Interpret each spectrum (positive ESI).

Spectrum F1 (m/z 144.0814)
Major [over 30%]: 115.0538 [C9H7+ (CH3N lost)] 117.0582 [C8H7N+•] 144.0816 [C10H10N+ precursor]
Moderate [5 to 30%]: 89.0413 91.0546 [C7H7+ (C3H3N lost)] 105.0453 116.0616 [C9H8+•] 127.0555 [C10H7+ (NH3 lost)] 128.0543 129.0517 142.0653
Minor [up to 5%]: 77.0393 [C6H5+ (C4H5N lost)] 90.0478 103.0517 118.0628
Result: The ion is C10H10N+. Likely class: Indoles and derivatives. Estimated probability 1.00. RT = 2.2 min

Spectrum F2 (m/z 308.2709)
Major [over 30%]: 95.0613 [C5H7N2+] 112.0874 [C5H10N3+]
Moderate [5 to 30%]: 83.0627 96.0642 113.0899 139.0725 306.1740 308.2703 [C18H34N3O+ precursor]
Result: C18H34N3O+; most likely C18H33N3O as [M+H]+. No structure assigned. Estimated probability 1.00. RT = 5.8 min

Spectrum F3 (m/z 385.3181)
Major [over 30%]: 158.0930 [C6H12N3O2+] 175.1198 [C6H15N4O2+] 385.3189 [C20H41N4O3+ precursor]
Moderate [5 to 30%]: 112.0875 [C5H10N3+] 115.0869 [C5H11N2O+] 116.0710 [C5H10NO2+] 130.0974 [C5H12N3O+] 326.2704 [C19H36NO3+ (CH5N3 lost)] 327.2736 368.2921 [C20H38N3O3+ (NH3 lost)]
Minor [up to 5%]: 85.1028 95.0853 [C7H11+] 109.1009 113.0714 114.1041 117.0748 141.0651 157.1092 159.0969 176.1222 211.2082 228.2324 [C14H30NO+] 229.2359 282.2820 283.2854 322.2863 325.2834 367.3066 369.2961 370.2991
Result: C20H41N4O3+; most likely C20H40N4O3 as [M+H]+. No structure assigned. Likely class: Carboxylic acids and derivatives. Estimated probability 0.99. RT = 6.0 min.
Chance of each structure for C20H40N4O3 [M+H]+: 0.21 C14:0 N-Acyl Arginine, CCCCCCCCCCCCCC(=O)NC(CCCN=C(N)N)C(=O)O | 0.79 not listed

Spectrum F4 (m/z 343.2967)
Major [over 30%]: 115.0871 [C5H11N2O+] 116.0714 [C5H10NO2+]
Moderate [5 to 30%]: 95.0862 [C7H11+] 117.0735 133.0972 [C5H13N2O2+] 228.2332 [C14H30NO+] 326.2706 [C19H36NO3+ (NH3 lost)] 343.2968 [C19H39N2O3+ precursor]
Minor [up to 5%]: 81.0703 [C6H9+] 85.1020 [C6H13+] 98.0605 [C5H8NO+] 134.0993 211.2060 [C14H27O+] 279.2822 280.2623 327.2733
Result: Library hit: Ornithine-C14:0; C19H38N2O3; [M+H]+; CCCCCCCCCCCCCC(=O)NC(CCCN)C(=O)O. Chain isomers are possible. RT = 6.1 min

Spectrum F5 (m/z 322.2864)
Major [over 30%]: 95.0609 [C5H7N2+] 112.0874 [C5H10N3+]
Moderate [5 to 30%]: 96.0637 322.2863 [C19H36N3O+ precursor]
Minor [up to 5%]: 83.0610 [C4H7N2+] 113.0897
Result: The ion is C19H36N3O+. Likely class: Fatty Acyls. Estimated probability 1.00. RT = 6.1 min

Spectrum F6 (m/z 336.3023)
Major [over 30%]: 95.0610 [C5H7N2+] 112.0875 [C5H10N3+] 336.3025 [C20H38N3O+ precursor]
Moderate [5 to 30%]: 96.0638
Minor [up to 5%]: 113.0905
Result: C20H38N3O+; most likely C20H37N3O as [M+H]+. No structure assigned. Likely class: Fatty Acyls. Estimated probability 1.00. RT = 6.4 min

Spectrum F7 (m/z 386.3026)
Major [over 30%]: 113.0718 [C5H9N2O+] 159.0772 [C6H11N2O3+]
Moderate [5 to 30%]: 85.1017 [C6H13+] 95.0856 [C7H11+] 109.1018 [C8H13+] 114.0555 [C5H8NO2+] 115.0861 160.0796 211.2059 [C14H27O+] 228.2343
Minor [up to 5%]: 81.0707 [C6H9+] 114.0740 116.0717 [C5H10NO2+] 123.1178 [C9H15+] 137.1325 [C10H17+] 142.0480 369.2762 [C20H37N2O4+ (NH3 lost)]
Result: [M+H]+, C20H39N3O4, O=C(CCCCCCCCCCCCC)NC(CCCNC(N)=O)C(=O)O, Citrulline-C14:0 [level 2] Chain isomers are possible. RT = 6.7 min

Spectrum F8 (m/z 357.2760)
Major [over 30%]: 84.0454 [C4H6NO+] 130.0502 [C5H8NO3+]
Moderate [5 to 30%]: 83.0610 [C4H7N2+] 129.0670 [C5H9N2O2+] 131.0544 147.0768 [C5H11N2O3+] 228.2337 [C14H30NO+]
Minor [up to 5%]: 85.1023 [C6H13+] 95.0855 [C7H11+] 101.0715 [C4H9N2O+] 102.0564 [C4H8NO2+] 109.1024 [C8H13+] 229.2388
Result: [M+H]+, C19H36N2O4, CCCCCCCCCCCCCC(=O)NC(CCC(N)=O)C(=O)O, Gln-C14:0 [level 2] The spectrum does not place double bonds or branches. RT = 6.7 min

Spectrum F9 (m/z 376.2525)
Major [over 30%]: 166.0535 [C5H12NO3S+] 266.2480 312.2555 [C18H34NO3+ (CH4OS lost)]
Moderate [5 to 30%]: 102.0563 [C4H8NO2+] 149.0270 [C5H9O3S+] 236.2374 267.2554 313.2572
Minor [up to 5%]: 75.0264 [C3H7S+] 95.0865 [C7H11+] 109.1009 168.0502 169.0564 237.2407
Result: C19H38NO4S+; most likely C19H37NO4S as [M+H]+. No structure assigned. Likely class: Carboxylic acids and derivatives. Estimated probability 0.98. RT = 6.8 min.
Chance of each structure for C19H37NO4S [M+H]+: 0.14 4-methylsulfinyl-2-(tetradecanoylamino)butanoic acid, CCCCCCCCCCCCCC(=O)NC(CCS(C)=O)C(=O)O (in silico) | 0.86 not listed

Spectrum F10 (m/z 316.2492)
Major [over 30%]: 106.0504 [C3H8NO3+]
Moderate [5 to 30%]: 88.0394 [C3H6NO2+] 95.0854 [C7H11+] 109.1019 [C8H13+] 252.2322 298.2384 [C17H32NO3+ (H2O lost)]
Minor [up to 5%]: 81.0704 [C6H9+] 83.0874 85.1023 [C6H13+] 107.0541 123.1167 [C9H15+] 211.2087 224.2388 [C15H30N+ (C2H4O4 lost)]
Result: Level 2: C17H33NO4 | [M+H]+ | CCCCCCCCCCCCCC(=O)NC(CO)C(=O)O Chain, branch and double-bond positions are not determined. RT = 7.0 min

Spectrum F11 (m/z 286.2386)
Major [over 30%]: 76.0392 [C2H6NO2+] 81.0704 [C6H9+] 95.0858 [C7H11+] 109.1015 [C8H13+]
Moderate [5 to 30%]: 82.0736 85.1021 [C6H13+] 96.0877 97.1015 [C7H13+] 110.1050 123.1173 [C9H15+] 211.2041
Minor [up to 5%]: 137.1303
Result: Neutral formula C16H31NO3 ([M+H]+); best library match Gly-C14:0, SMILES CCCCCCCCCCCCCC(=O)NCC(=O)O. Chain, branch and double-bond positions are not determined. RT = 7.3 min

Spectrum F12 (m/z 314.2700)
Major [over 30%]: 86.0606 [C4H8NO+]
Moderate [5 to 30%]: 87.0446 [C4H7O2+] 95.0863 [C7H11+] 104.0711 [C4H10NO2+]
Minor [up to 5%]: 81.0715 85.1014 87.0630 109.1017
Result: The ion is C18H36NO3+. Likely class: Fatty Acyls. Estimated probability 1.00. RT = 7.4 min

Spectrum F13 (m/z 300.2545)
Major [over 30%]: 90.0554 [C3H8NO2+] 95.0863 [C7H11+] 109.1018 [C8H13+]
Moderate [5 to 30%]: 81.0706 [C6H9+] 83.0841 85.1026 [C6H13+] 91.0585 97.1026 [C7H13+] 137.1322 [C10H17+] 211.2049
Minor [up to 5%]: 97.0658 [C6H9O+] 99.0447 [C5H7O2+] 123.1147 179.1086
Result: Ala-C14:0, C17H33NO3, [M+H]+, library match (level 2). SMILES C(C)(NC(=O)CCCCCCCCCCCCC)C(=O)O The spectrum does not place double bonds or branches. RT = 7.5 min

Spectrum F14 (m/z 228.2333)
Major [over 30%]: 228.2329 [C14H30NO+ precursor]
Moderate [5 to 30%]: 88.0761 [C4H10NO+] 102.0914 [C5H12NO+] 116.1083 [C6H14NO+]
Minor [up to 5%]: 85.1030 97.0649 [C6H9O+] 97.1018 [C7H13+] 100.0765 [C5H10NO+] 130.1203 144.1429 158.1518 210.2276
Result: C14H30NO+; most likely C14H29NO as [M+H]+. No structure assigned. Likely class: Fatty Acyls. Estimated probability 0.97. RT = 7.7 min.
Chance of each structure for C14H29NO [M+H]+: 0.30 Tetradecanamide, CCCCCCCCCCCCCC(N)=O | 0.09 NN-Dimethyllauramide, CCCCCCCCCCCC(=O)N(C)C | 0.61 not listed

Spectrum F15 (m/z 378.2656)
Major [over 30%]: 139.0395 [C7H7O3+] 151.0398 [C8H7O3+]
Moderate [5 to 30%]: 150.0567 152.0429 168.0665 [C8H10NO3+]
Minor [up to 5%]: 85.1023 109.1017 122.0619 123.0432 133.0308 140.0427 228.2348 376.2550
Result: The ion is C22H36NO4+. Estimated probability 0.91. RT = 7.7 min

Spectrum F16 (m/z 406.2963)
Major [over 30%]: 136.0761 [C8H10NO+] 165.0559 [C9H9O3+]
Moderate [5 to 30%]: 91.0555 [C7H7+] 119.0485 123.0452 137.0801 147.0448 [C9H7O2+] 166.0586 182.0814 [C9H12NO3+]
Minor [up to 5%]: 109.1011 [C8H13+]
Result: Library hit: Tyr-C15:0; C24H39NO4; [M+H]+; CCCCCCCCCCCCCCC(=O)NC(Cc1ccc(O)cc1)C(=O)O. The spectrum does not place double bonds or branches. RT = 7.7 min

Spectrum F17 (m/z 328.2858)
Major [over 30%]: 118.0871 [C5H12NO2+]
Moderate [5 to 30%]: 81.0706 [C6H9+] 85.1037 95.0860 [C7H11+] 109.1005 116.0718 [C5H10NO2+] 119.0904
Minor [up to 5%]: 83.0867 [C6H11+] 86.1027 96.0900 121.1031 211.2043 282.2743
Result: C19H38NO3+; most likely C19H37NO3 as [M+H]+. No structure assigned. Likely class: Carboxylic acids and derivatives. Estimated probability 0.95. RT = 7.9 min

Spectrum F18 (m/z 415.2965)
Major [over 30%]: 159.0925 [C10H11N2+] 188.0715 [C11H10NO2+]
Moderate [5 to 30%]: 130.0658 [C9H8N+] 132.0815 [C9H10N+] 144.0813 [C10H10N+] 146.0606 [C9H8NO+] 189.0748 205.0983 [C11H13N2O2+]
Minor [up to 5%]: 118.0652 [C8H8N+] 147.0641 160.0953 170.0607 [C11H8NO+]
Result: Neutral formula C25H38N2O3 ([M+H]+); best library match Trp-C14:0, SMILES CCCCCCCCCCCCCC(=O)NC(Cc1c[nH]c2ccccc12)C(=O)O. Branching and double-bond position are not determined by this spectrum. RT = 8.0 min

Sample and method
Acquired on: maXis
Run details: method: LC-MS/MS positive mode, maXis Q-ToF; run type: standard; material: synthetic N-acyl amide mixture from C14:0 fatty acid
Study: Synthetic mixtures of acyl amides
MassIVE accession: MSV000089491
